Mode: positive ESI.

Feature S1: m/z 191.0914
1) [57.0702,5] C4H9+ (loss of C4H6O5)
2) [59.0494,21] C3H7O+ (loss of C5H8O4)
3) [71.0493,24] C4H7O+ (loss of C4H8O4)
4) [81.0336,4] C5H5O+ (loss of C3H10O4)
5) [85.0285,14] C4H5O2+ (loss of C4H10O3)
6) [85.1013,5] C6H13+ (loss of C2H2O5)
7) [89.0598,6] C4H9O2+ (loss of C4H6O3)
8) [99.0441,8] C5H7O2+ (loss of C3H8O3)
9) [109.0285,6] C6H5O2+ (loss of C2H10O3)
10) [113.0598,100] C6H9O2+ (loss of C2H6O3)
11) [117.0547,7] C5H9O3+ (loss of C3H6O2)
12) [127.0391,20] C6H7O3+ (loss of C2H8O2)
13) [135.1169,5]
14) [141.0548,29] C7H9O3+ (loss of CH6O2)
15) [141.0910,5]
16) [145.0497,14] C6H9O4+ (loss of C2H6O)
17) [145.0648,5]
18) [145.1015,7]
19) [159.0654,73] C7H11O4+ (loss of CH4O)
20) [173.0598,5]
21) [173.0810,21] C8H13O4+ (loss of H2O)
22) [173.0958,5]
Result: Likely formula C8H14O5 ([M+H]+, ion C8H15O5+). (p = 0.99). Retention time: 9.1 min.

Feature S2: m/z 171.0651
1) [69.0700,9] C5H9+ (loss of C3H2O4)
2) [83.0856,5] C6H11+ (loss of C2O4)
3) [93.0700,5] C7H9+ (loss of CH2O4)
4) [95.0492,100] C6H7O+ (loss of C2H4O3)
5) [97.0285,15] C5H5O2+ (loss of C3H6O2)
6) [107.0856,7]
7) [111.0441,9] C6H7O2+ (loss of C2H4O2)
8) [111.0805,6]
9) [125.0962,9]
10) [125.1326,4]
11) [139.0391,4] C7H7O3+ (loss of CH4O)
12) [153.0911,20]
13) [153.1275,5]
14) [157.0497,8] C7H9O4+ (loss of CH2)
15) [171.0653,6] C8H11O4+ precursor
Result: Composition C8H11O4+; not identified further. (p = 1.00). Retention time: 8.7 min.

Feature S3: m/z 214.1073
1) [95.0492,16] C6H7O+ (loss of C4H9NO3)
2) [122.0602,33] C7H8NO+ (loss of C3H8O3)
3) [126.0913,14] C7H12NO+ (loss of C3H4O3)
4) [136.0757,18] C8H10NO+ (loss of C2H6O3)
5) [137.0598,22] C8H9O2+ (loss of C2H7NO2)
6) [140.0707,80] C7H10NO2+ (loss of C3H6O2)
7) [141.0007,24]
8) [150.0551,35] C8H8NO2+ (loss of C2H8O2)
9) [154.0497,14] C7H8NO3+ (loss of C3H8O)
10) [154.0580,13]
11) [154.0864,89] C8H12NO2+ (loss of C2H4O2)
12) [158.0269,16]
13) [164.0706,13] C9H10NO2+ (loss of CH6O2)
14) [168.1019,14] C9H14NO2+ (loss of CH2O2)
15) [172.0603,21] C7H10NO4+ (loss of C3H6)
16) [179.0707,21] C10H11O3+ (loss of H2O + NH3)
17) [182.0814,98] C9H12NO3+ (loss of CH4O)
18) [196.0242,28]
19) [196.0967,29] C10H14NO3+ (loss of H2O)
20) [196.1333,57]
21) [197.0811,34] C10H13O4+ (loss of NH3)
22) [214.1064,100] C10H16NO4+ precursor
Result: Likely formula C10H15NO4 ([M+H]+, ion C10H16NO4+). (p = 0.86). Retention time: 8.6 min.

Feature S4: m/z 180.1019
1) [55.0545,2] C4H7+ (loss of C6H7NO2)
2) [73.0648,2] C4H9O+ (loss of C6H5NO)
3) [83.0855,1] C6H11+ (loss of C4H3NO2)
4) [89.0598,8]
5) [101.0963,5]
6) [107.0703,10]
7) [118.0652,11] C8H8N+ (loss of C2H6O2)
8) [120.0809,26] C8H10N+ (loss of C2H4O2)
9) [121.0649,22] C8H9O+ (loss of C2H5NO)
10) [124.0756,1] C7H10NO+ (loss of C3H4O)
11) [134.0601,1] C8H8NO+ (loss of C2H6O)
12) [134.0966,2] C9H12N+ (loss of CH2O2)
13) [138.0550,1] C7H8NO2+ (loss of C3H6)
14) [138.0916,4] C8H12NO+ (loss of C2H2O)
15) [152.0712,4] C8H10NO2+ (loss of C2H4)
16) [152.1071,21] C9H14NO+ (loss of CO)
17) [162.0554,4]
18) [162.0915,13] C10H12NO+ (loss of H2O)
19) [162.1277,6]
20) [163.0755,3] C10H11O2+ (loss of NH3)
21) [163.1330,8]
22) [180.1021,100] C10H14NO2+ precursor
Result: Composition C10H14NO2+; not identified further. Possibly formed in the source. (p = 1.00). Retention time: 9.0 min.

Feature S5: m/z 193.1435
1) [57.0338,7] C3H5O+ (loss of C6H16O3)
2) [59.0494,100] C3H7O+ (loss of C6H14O3)
3) [117.0547,4]
4) [117.0911,13] C6H13O2+ (loss of C3H8O2)
Result: Likely formula C9H20O4 ([M+H]+, ion C9H21O4+). Likely class: Organooxygen compounds. (p = 0.97). Retention time: 8.9 min.
Chance of each structure for C9H20O4 [M+H]+: 0.21 2-[2-(2-hydroxypropoxy)propoxy]propan-1-ol, CC(O)COC(C)COC(C)CO; 0.07 3-[3-(3-hydroxypropoxy)propoxy]propan-1-ol, OCCCOCCCOCCCO; 0.72 none of these

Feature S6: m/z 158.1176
1) [69.0700,5] C5H9+ (loss of C3H7NO2)
2) [70.0734,4]
3) [94.0733,5]
4) [95.0856,100] C7H11+ (loss of CH5NO2)
5) [97.0650,7] C6H9O+ (loss of C2H7NO)
6) [98.0602,4]
7) [98.0682,9]
8) [102.0914,12]
9) [112.0838,6]
10) [122.1046,4]
11) [123.0806,6] C8H11O+ (loss of H2O + NH3)
12) [125.0027,5]
13) [140.0789,10]
14) [140.1152,6]
15) [141.0912,11] C8H13O2+ (loss of NH3)
16) [158.1178,10] C8H16NO2+ precursor
Result: Likely formula C8H12O2 ([M+NH4]+, ion C8H16NO2+). (p = 0.99). Retention time: 8.6 min.

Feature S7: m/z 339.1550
1) [159.0806,8] C11H11O+ (loss of C5H12N2O5)
2) [187.0755,8] C12H11O2+ (loss of C4H12N2O4)
3) [201.0908,9] C13H13O2+ (loss of C3H10N2O4)
4) [215.0703,9] C13H11O3+ (loss of C3H12N2O3)
5) [229.0867,9] C14H13O3+ (loss of C2H10N2O3)
6) [231.1016,10] C14H15O3+ (loss of C2H8N2O3)
7) [247.0965,12] C14H15O4+ (loss of C2H8N2O2)
8) [257.1171,9]
9) [275.0903,12]
10) [275.1280,8]
11) [279.1360,9]
12) [289.1184,10] C15H17N2O4+ (loss of CH6O2)
13) [293.0990,12]
14) [293.1502,8] C15H21N2O4+ (loss of CH2O2)
15) [303.0868,8]
16) [303.1237,9]
17) [307.0932,10]
18) [307.1296,26] C15H19N2O5+ (loss of CH4O)
19) [321.0968,17]
20) [321.1447,25] C16H21N2O5+ (loss of H2O)
21) [322.1280,19] C16H20NO6+ (loss of NH3)
22) [339.1556,100] C16H23N2O6+ precursor
Result: Tentative composition C16H23N2O6+. Another ion of the same compound would help confirm this. (p = 0.54). Retention time: 9.2 min.

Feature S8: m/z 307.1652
1) [88.0758,5] C4H10NO+
2) [136.0754,2] C8H10NO+ (loss of C8H13NO3)
3) [159.0804,3] C11H11O+ (loss of C5H12N2O3)
4) [173.0956,2] C12H13O+ (loss of C4H10N2O3)
5) [175.0751,2] C11H11O2+ (loss of C5H12N2O2)
6) [201.0905,2] C13H13O2+ (loss of C3H10N2O2)
7) [215.1066,2] C14H15O2+ (loss of C2H8N2O2)
8) [215.1178,2] C13H15N2O+ (loss of C3H8O3)
9) [218.1172,2] C13H16NO2+ (loss of C3H7NO2)
10) [229.1337,5] C14H17N2O+ (loss of C2H6O3)
11) [243.1010,3] C15H15O3+ (loss of CH8N2O)
12) [243.1339,4] C11H19N2O4+ (loss of C5H4)
13) [247.1074,5] C13H15N2O3+ (loss of C3H8O)
14) [247.1440,3] C14H19N2O2+ (loss of C2H4O2)
15) [261.1111,2]
16) [261.1247,6]
17) [261.1592,4] C15H21N2O2+ (loss of CH2O2)
18) [275.1024,5]
19) [275.1392,14] C15H19N2O3+ (loss of CH4O)
20) [289.1202,9]
21) [289.1551,28] C16H21N2O3+ (loss of H2O)
22) [307.1650,100] C16H23N2O4+ precursor
Result: Composition C16H23N2O4+; not identified further. (p = 0.99). Retention time: 8.9 min.

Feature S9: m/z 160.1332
1) [55.0546,22] C4H7+ (loss of C4H11NO2)
2) [67.0544,7] C5H7+ (loss of C3H11NO2)
3) [69.0337,7] C4H5O+ (loss of C4H13NO)
4) [69.0700,6] C5H9+ (loss of C3H9NO2)
5) [79.0543,13] C6H7+ (loss of C2H11NO2)
6) [81.0700,9] C6H9+ (loss of C2H9NO2)
7) [83.0856,42] C6H11+ (loss of C2H7NO2)
8) [86.0601,8] C4H8NO+ (loss of C4H10O)
9) [96.0889,7]
10) [97.1013,100] C7H13+ (loss of CH5NO2)
11) [100.0476,7]
12) [100.0757,10] C5H10NO+ (loss of C3H8O)
13) [100.1122,9] C6H14N+ (loss of C2H4O2)
14) [101.0598,6] C5H9O2+ (loss of C3H9N)
15) [107.0856,29] C8H11+ (loss of 2 H2O + NH3)
16) [114.1278,23] C7H16N+ (loss of CH2O2)
17) [125.0962,99] C8H13O+ (loss of H2O + NH3)
18) [128.0705,7]
19) [142.1228,34] C8H16NO+ (loss of H2O)
20) [142.1594,7]
21) [143.1068,31] C8H15O2+ (loss of NH3)
22) [160.1333,14] C8H18NO2+ precursor
Result: Composition C8H18NO2+; not identified further. (p = 1.00). Retention time: 8.5 min.

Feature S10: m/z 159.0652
1) [55.0546,13] C4H7+ (loss of C3H4O4)
2) [57.0338,20] C3H5O+ (loss of C4H6O3)
3) [71.0492,30] C4H7O+ (loss of C3H4O3)
4) [81.0700,35] C6H9+ (loss of CH2O4)
5) [83.0492,9] C5H7O+ (loss of C2H4O3)
6) [85.0285,16] C4H5O2+ (loss of C3H6O2)
7) [85.0649,11] C5H9O+ (loss of C2H2O3)
8) [89.0598,19] C4H9O2+ (loss of C3H2O2)
9) [95.0856,62]
10) [98.0363,17]
11) [99.0442,100] C5H7O2+ (loss of C2H4O2)
12) [99.0805,23]
13) [103.0754,12] C5H11O2+ (loss of C2O2)
14) [113.0598,51] C6H9O2+ (loss of CH2O2)
15) [113.0962,30]
16) [117.0547,12] C5H9O3+ (loss of C2H2O)
17) [123.0806,20]
18) [127.0391,38] C6H7O3+ (loss of CH4O)
19) [131.0857,13]
20) [141.0548,20] C7H9O3+ (loss of H2O)
21) [141.0911,34]
22) [159.0653,47] C7H11O4+ precursor
Result: Likely formula C7H10O4 ([M+H]+, ion C7H11O4+). (p = 0.88). Retention time: 8.8 min.

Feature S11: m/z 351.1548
1) [146.0603,11] C9H8NO+
2) [164.0708,7] C9H10NO2+ (loss of C8H13NO4)
3) [196.0970,5] C10H14NO3+ (loss of C7H9NO3)
4) [213.0912,5] C14H13O2+ (loss of C3H10N2O4)
5) [227.1068,4] C15H15O2+ (loss of C2H8N2O4)
6) [231.1024,5] C14H15O3+ (loss of C3H8N2O3)
7) [245.0807,4] C14H13O4+ (loss of C3H10N2O2)
8) [259.0955,5]
9) [277.1185,4] C14H17N2O4+ (loss of C3H6O2)
10) [287.0890,6]
11) [287.1253,5]
12) [291.1358,6]
13) [301.1186,8] C16H17N2O4+ (loss of CH6O2)
14) [305.1017,5] C16H17O6+ (loss of CH6N2)
15) [315.1230,4]
16) [319.0962,5]
17) [319.1292,18] C16H19N2O5+ (loss of CH4O)
18) [333.0955,4]
19) [333.1082,8]
20) [333.1474,16]
21) [334.1279,5] C17H20NO6+ (loss of NH3)
22) [351.1552,100] C17H23N2O6+ precursor
Result: Composition C17H23N2O6+; not identified further. (p = 1.00). Retention time: 8.8 min.

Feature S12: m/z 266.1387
1) [206.0813,5] C11H12NO3+ (loss of C3H8O)
2) [220.0967,4] C12H14NO3+ (loss of C2H6O)
3) [234.0764,7]
4) [234.1122,8] C13H16NO3+ (loss of CH4O)
5) [248.0916,9]
6) [248.1282,100] C14H18NO3+ (loss of H2O)
7) [266.1383,58] C14H20NO4+ precursor
Result: Composition C14H20NO4+; not identified further. (p = 1.00). Retention time: 8.7 min.

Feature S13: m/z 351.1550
1) [189.0914,4] C12H13O2+ (loss of C5H10N2O4)
2) [199.0755,5] C13H11O2+ (loss of C4H12N2O4)
3) [213.0911,4] C14H13O2+ (loss of C3H10N2O4)
4) [230.0815,4] C13H12NO3+ (loss of C4H11NO3)
5) [231.1016,5] C14H15O3+ (loss of C3H8N2O3)
6) [245.0807,6] C14H13O4+ (loss of C3H10N2O2)
7) [259.0966,5] C15H15O4+ (loss of C2H8N2O2)
8) [273.1246,4] C15H17N2O3+ (loss of C2H6O3)
9) [287.0897,8]
10) [287.1275,8]
11) [291.0981,4] C14H15N2O5+ (loss of C3H8O)
12) [291.1355,6]
13) [301.1200,7]
14) [305.1024,8] C16H17O6+ (loss of CH6N2)
15) [305.1508,4] C16H21N2O4+ (loss of CH2O2)
16) [315.1230,5]
17) [319.0960,9]
18) [319.1293,35] C16H19N2O5+ (loss of CH4O)
19) [333.1082,10]
20) [333.1473,17]
21) [334.1284,6] C17H20NO6+ (loss of NH3)
22) [351.1552,100] C17H23N2O6+ precursor
Result: Composition C17H23N2O6+; not identified further. (p = 1.00). Retention time: 9.2 min.

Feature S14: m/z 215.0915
1) [71.0492,12] C4H7O+ (loss of C6H8O4)
2) [95.0856,16] C7H11+ (loss of C3H4O5)
3) [97.0650,11] C6H9O+ (loss of C4H6O4)
4) [109.0649,27] C7H9O+ (loss of C3H6O4)
5) [109.1013,33] C8H13+ (loss of C2H2O5)
6) [111.0442,12] C6H7O2+ (loss of C4H8O3)
7) [123.0805,35] C8H11O+ (loss of C2H4O4)
8) [127.0753,13] C7H11O2+ (loss of C3H4O3)
9) [127.1118,100] C8H15O+ (loss of C2O4)
10) [137.0598,28] C8H9O2+ (loss of C2H6O3)
11) [141.0548,13] C7H9O3+ (loss of C3H6O2)
12) [151.0755,23] C9H11O2+ (loss of CH2O2 + H2O)
13) [155.0703,35] C8H11O3+ (loss of C2H4O2)
14) [165.0546,21] C9H9O3+ (loss of CH6O2)
15) [169.0497,12] C8H9O4+ (loss of C2H6O)
16) [169.0861,38] C9H13O3+ (loss of CH2O2)
17) [179.0705,15] C10H11O3+ (loss of 2 H2O)
18) [179.1067,16]
19) [183.0652,20] C9H11O4+ (loss of CH4O)
20) [197.0809,24] C10H13O4+ (loss of H2O)
21) [197.1176,14]
22) [215.0917,18] C10H15O5+ precursor
Result: Likely formula C10H14O5 ([M+H]+, ion C10H15O5+). (p = 0.78). Retention time: 8.6 min.

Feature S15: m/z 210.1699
1) [57.0338,7] C3H5O+ (loss of C6H19NO3)
2) [59.0494,100] C3H7O+ (loss of C6H17NO3)
3) [117.0911,67] C6H13O2+ (loss of C3H11NO2)
4) [135.1018,4] C6H15O3+ (loss of C3H9NO)
5) [150.0551,6]
6) [150.0917,4]
7) [175.1333,6] C9H19O3+ (loss of H2O + NH3)
8) [178.0503,5]
9) [178.0864,9]
10) [192.0658,6]
11) [192.1020,10]
12) [192.1382,7]
13) [193.1437,36] C9H21O4+ (loss of NH3)
Result: Likely formula C9H20O4 ([M+NH4]+, ion C9H24NO4+). Likely class: Organooxygen compounds. (p = 0.98). Retention time: 8.8 min.

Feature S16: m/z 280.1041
1) [113.0234,5] C5H5O3+ (loss of C6H9N5O)
2) [136.0619,22] C5H6N5+ (loss of C6H8O4)
3) [149.0235,3] C8H5O3+ (loss of C3H9N5O)
4) [150.0269,2]
5) [188.0568,53] C8H6N5O+ (loss of C3H8O3)
6) [206.0675,10] C8H8N5O2+ (loss of C3H6O2)
7) [220.0831,37] C9H10N5O2+ (loss of C2H4O2)
8) [248.0784,9] C10H10N5O3+ (loss of CH4O)
9) [280.1041,100] C11H14N5O4+ precursor
Result: Likely formula C11H13N5O4 ([M+H]+, ion C11H14N5O4+). Likely class: Carboxylic acids and derivatives. (p = 0.97). Retention time: 8.5 min.
Chance of each structure for C11H13N5O4 [M+H]+: 0.17 COC(=O)CC(Nc1ncnc2nc[nH]c12)C(=O)OC (in silico); 0.83 none of these

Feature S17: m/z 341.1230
1) [175.0759,56] C11H11O2+ (loss of C5H10O6)
2) [189.0913,55] C12H13O2+ (loss of C4H8O6)
3) [191.1071,40] C12H15O2+ (loss of C4H6O6)
4) [201.0916,44] C13H13O2+ (loss of C3H8O6)
5) [203.0707,49] C12H11O3+ (loss of C4H10O5)
6) [203.1069,51] C13H15O2+ (loss of C3H6O6)
7) [217.0864,74] C13H13O3+ (loss of C3H8O5)
8) [231.1020,47] C14H15O3+ (loss of C2H6O5)
9) [235.0967,50] C13H15O4+ (loss of C3H6O4)
10) [245.0813,42] C14H13O4+ (loss of C2H8O4)
11) [249.1120,61] C14H17O4+ (loss of C2H4O4)
12) [259.0968,61] C15H15O4+ (loss of CH6O4)
13) [263.0898,51]
14) [277.1065,95] C15H17O5+ (loss of CH2O2 + H2O)
15) [295.0824,50] C14H15O7+ (loss of C2H6O)
16) [295.1175,51] C15H19O6+ (loss of CH2O2)
17) [305.1003,67]
18) [309.1116,55]
19) [323.1126,100] C16H19O7+ (loss of H2O)
20) [323.1279,43]
21) [324.1083,72]
22) [341.1183,60]
Result: Likely formula C16H20O8 ([M+H]+, ion C16H21O8+). (p = 0.90). Retention time: 8.9 min.

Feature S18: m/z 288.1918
1) [86.0965,41] C5H12N+
2) [111.1169,4] C8H15+ (loss of C5H11N3O4)
3) [115.0867,35] C5H11N2O+ (loss of C8H15NO3)
4) [143.0816,23] C6H11N2O2+ (loss of C7H15NO2)
5) [146.1177,100] C7H16NO2+ (loss of C6H10N2O2)
6) [210.0766,5]
7) [217.1549,19] C10H21N2O3+ (loss of C3H5NO)
8) [238.0712,4]
9) [252.1597,5]
10) [253.1072,7]
11) [256.0816,5]
12) [270.1699,6]
13) [271.1179,5]
Result: Likely formula C13H25N3O4 ([M+H]+, ion C13H26N3O4+). Likely class: Polypeptides. (p = 0.94). Retention time: 9.0 min.
Chance of each structure for C13H25N3O4 [M+H]+: 0.12 COC(=O)C(CC(C)C)NC(=O)C(C)NC(=O)C(C)N (in silico); 0.04 CCC(C)C(NC(=O)C(C)NC(=O)C(C)N)C(=O)OC (in silico); 0.84 none of these

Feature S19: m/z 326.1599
1) [140.0700,7] C7H10NO2+ (loss of C9H14O4)
2) [147.0652,9] C6H11O4+ (loss of C10H13NO2)
3) [147.0800,7] C10H11O+ (loss of C6H13NO5)
4) [175.1118,28] C12H15O+ (loss of C4H9NO5)
5) [179.1067,10] C11H15O2+ (loss of C5H9NO4)
6) [203.1068,40] C13H15O2+ (loss of C3H9NO4)
7) [207.1375,8] C13H19O2+ (loss of C3H5NO4)
8) [234.1116,7]
9) [235.1333,9] C14H19O3+ (loss of C2H5NO3)
10) [248.0903,8]
11) [262.1064,8]
12) [266.1010,8]
13) [276.0854,8]
14) [280.1180,18] C14H18NO5+ (loss of C2H6O)
15) [280.1545,18] C15H22NO4+ (loss of CH2O2)
16) [290.1011,7]
17) [294.0977,16]
18) [294.1322,10]
19) [308.1123,35]
20) [308.1485,21]
21) [308.1835,7]
22) [326.1586,100] C16H24NO6+ precursor
Result: Likely formula C16H23NO6 ([M+H]+, ion C16H24NO6+). (p = 0.91). Retention time: 9.0 min.

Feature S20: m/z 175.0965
1) [55.0182,11] C3H3O+ (loss of C5H12O3)
2) [59.0495,10] C3H7O+ (loss of C5H8O3)
3) [69.0336,12] C4H5O+ (loss of C4H10O3)
4) [73.0649,12] C4H9O+ (loss of C4H6O3)
5) [75.0441,29] C3H7O2+ (loss of C5H8O2)
6) [83.0492,15] C5H7O+ (loss of C3H8O3)
7) [85.0648,14] C5H9O+ (loss of C3H6O3)
8) [87.0441,37] C4H7O2+ (loss of C4H8O2)
9) [97.0649,33] C6H9O+ (loss of C2H6O3)
10) [100.0758,15]
11) [101.0598,40] C5H9O2+ (loss of C3H6O2)
12) [101.0791,23]
13) [111.0441,23] C6H7O2+ (loss of C2H8O2)
14) [115.0391,77] C5H7O3+ (loss of C3H8O)
15) [115.0754,59] C6H11O2+ (loss of C2H4O2)
16) [117.0547,16] C5H9O3+ (loss of C3H6O)
17) [125.0598,100] C7H9O2+ (loss of CH6O2)
18) [129.0547,9] C6H9O3+ (loss of C2H6O)
19) [143.0704,24] C7H11O3+ (loss of CH4O)
20) [147.0804,12]
21) [157.1013,10]
22) [175.0966,17] C8H15O4+ precursor
Result: Likely formula C8H14O4 ([M+H]+, ion C8H15O4+). (p = 0.83). Retention time: 8.6 min.

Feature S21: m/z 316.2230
1) [72.0809,22] C4H10N+
2) [86.0965,100] C5H12N+
3) [102.0915,9] C5H12NO+
4) [185.1651,46] C10H21N2O+ (loss of C5H9NO3)
5) [199.1806,40] C11H23N2O+ (loss of C4H7NO3)
6) [203.1392,19] C9H19N2O3+ (loss of C6H11NO)
7) [213.1600,24] C11H21N2O2+ (loss of C4H9NO2)
8) [217.1548,10] C10H21N2O3+ (loss of C5H9NO)
9) [221.0811,4]
10) [227.1754,24] C12H23N2O2+ (loss of C3H7NO2)
11) [235.0963,4]
12) [238.0709,4]
13) [263.0915,4]
14) [270.1342,5]
15) [272.2011,5]
16) [281.1026,12]
17) [284.1131,6]
18) [298.1283,8]
19) [298.1652,5]
20) [299.1131,8]
21) [316.2271,4] C15H30N3O4+ precursor
Result: Likely formula C15H29N3O4 ([M+H]+, ion C15H30N3O4+). (p = 0.93). Retention time: 8.8 min.

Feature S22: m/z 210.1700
1) [57.0338,5] C3H5O+ (loss of C6H19NO3)
2) [59.0494,100] C3H7O+ (loss of C6H17NO3)
3) [117.0911,53] C6H13O2+ (loss of C3H11NO2)
4) [175.1329,5] C9H19O3+ (loss of H2O + NH3)
5) [193.1437,31] C9H21O4+ (loss of NH3)
Result: Likely formula C9H20O4 ([M+NH4]+, ion C9H24NO4+). Likely class: Organooxygen compounds. (p = 0.96). Retention time: 9.2 min.
Chance of each structure for C9H20O4 [M+NH4]+: 0.14 1-[2-(2-hydroxypropoxy)propoxy]propan-2-ol, CC(O)COCC(C)OCC(C)O; 0.12 3-[3-(3-hydroxypropoxy)propoxy]propan-1-ol, OCCCOCCCOCCCO; 0.07 2-[2-(2-hydroxypropoxy)propoxy]propan-1-ol, CC(O)COC(C)COC(C)CO; 0.67 none of these

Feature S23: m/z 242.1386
1) [122.0965,38] C8H12N+ (loss of C4H8O4)
2) [150.0551,6]
3) [150.0914,15] C9H12NO+ (loss of C3H8O3)
4) [164.0706,6] C9H10NO2+ (loss of C3H10O2)
5) [164.1153,5]
6) [168.0661,7] C8H10NO3+ (loss of C4H10O)
7) [168.1020,25] C9H14NO2+ (loss of C3H6O2)
8) [182.0815,19] C9H12NO3+ (loss of C3H8O)
9) [182.1178,67] C10H16NO2+ (loss of C2H4O2)
10) [196.0968,9] C10H14NO3+ (loss of C2H6O)
11) [196.1333,5] C11H18NO2+ (loss of CH2O2)
12) [200.0918,5] C9H14NO4+ (loss of C3H6)
13) [206.1261,5]
14) [210.0762,15]
15) [210.1126,21] C11H16NO3+ (loss of CH4O)
16) [216.0148,6]
17) [224.0556,5]
18) [224.0912,11]
19) [224.1278,9] C12H18NO3+ (loss of H2O)
20) [224.1386,15]
21) [224.1641,8]
22) [242.1389,100] C12H20NO4+ precursor
Result: Likely formula C12H19NO4 ([M+H]+, ion C12H20NO4+). (p = 0.81). Retention time: 8.7 min.

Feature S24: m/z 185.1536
1) [69.0700,66] C5H9+ (loss of C6H12O2)
2) [81.0699,30] C6H9+ (loss of C5H12O2)
3) [83.0856,60] C6H11+ (loss of C5H10O2)
4) [93.0700,44] C7H9+ (loss of C4H12O2)
5) [97.0649,51] C6H9O+ (loss of C5H12O)
6) [97.1013,46] C7H13+ (loss of C4H8O2)
7) [107.0856,76] C8H11+ (loss of C3H10O2)
8) [109.0649,31]
9) [111.0441,33]
10) [111.0805,34] C7H11O+ (loss of C4H10O)
11) [121.0649,53]
12) [121.1013,69] C9H13+ (loss of C2H8O2)
13) [125.0599,78]
14) [125.0962,100] C8H13O+ (loss of C3H8O)
15) [139.0755,55]
16) [139.1119,70] C9H15O+ (loss of C2H6O)
17) [149.0598,43]
18) [149.0962,44]
19) [149.1327,49] C11H17+ (loss of 2 H2O)
20) [167.0704,47]
21) [167.1068,95]
22) [167.1432,33] C11H19O+ (loss of H2O)
Result: Likely formula C11H20O2 ([M+H]+, ion C11H21O2+). (p = 0.98). Retention time: 9.1 min.

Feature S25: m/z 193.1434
1) [57.0338,5] C3H5O+ (loss of C6H16O3)
2) [59.0494,100] C3H7O+ (loss of C6H14O3)
3) [105.0700,5] C8H9+ (loss of CH12O4)
4) [117.0911,15] C6H13O2+ (loss of C3H8O2)
5) [119.0858,5]
6) [121.0649,5]
7) [133.0285,16]
8) [133.0649,5]
9) [133.1014,5]
10) [137.0599,9]
11) [147.0807,8]
12) [151.0756,4]
13) [165.0552,8]
14) [165.0911,5]
15) [175.0756,7]
16) [175.1479,5]
Result: Likely formula C9H20O4 ([M+H]+, ion C9H21O4+). Likely class: Organooxygen compounds. (p = 0.95). Retention time: 8.6 min.
Chance of each structure for C9H20O4 [M+H]+: 0.21 2-[2-(2-hydroxypropoxy)propoxy]propan-1-ol, CC(O)COC(C)COC(C)CO; 0.07 3-[3-(3-hydroxypropoxy)propoxy]propan-1-ol, OCCCOCCCOCCCO; 0.72 none of these

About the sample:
Source given for the study: environmental samples
Sample metadata: extract: PPL solid-phase extraction; method: laboratory 24; material: algae extract 45% in marine DOM
Study: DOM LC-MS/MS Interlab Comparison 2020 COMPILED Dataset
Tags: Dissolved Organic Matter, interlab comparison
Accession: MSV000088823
